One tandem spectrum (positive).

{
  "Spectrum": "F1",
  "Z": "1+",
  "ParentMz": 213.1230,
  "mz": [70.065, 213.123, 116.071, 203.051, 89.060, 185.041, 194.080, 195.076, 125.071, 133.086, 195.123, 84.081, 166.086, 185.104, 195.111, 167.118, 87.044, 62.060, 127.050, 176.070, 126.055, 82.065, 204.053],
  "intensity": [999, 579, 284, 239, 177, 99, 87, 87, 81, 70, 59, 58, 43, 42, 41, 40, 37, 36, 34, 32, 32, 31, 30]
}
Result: C10H17N2O3+; most likely C10H16N2O3 as [M+H]+. No structure assigned. Likely class: Carboxylic acids and derivatives. Confidence 0.95. Elutes at 0.4 min.
Ranked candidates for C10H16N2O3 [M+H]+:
Pro-Pro, O=C(O)C1CCCN1C(=O)C1CCCN1 (0.51)
something else (0.49)
Fragment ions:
70.065 = C4H8N+
84.081 = C5H10N+
89.060 = C4H9O2+
116.071 = C5H10NO2+
125.071 = C6H9N2O+
166.086 = C9H12NO2+
167.118 = C9H15N2O+
213.123 = precursor

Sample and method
Source: Homo sapiens
Instrument: Q Exactive
Study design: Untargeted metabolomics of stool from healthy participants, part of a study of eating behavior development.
Extract: ethanol-water (9:1)
Material: stool
Method: C18 RP-UHPLC, Q Exactive, positive mode
Clinical group: healthy
Data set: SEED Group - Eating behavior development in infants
Keywords: Metabolomics
Accession: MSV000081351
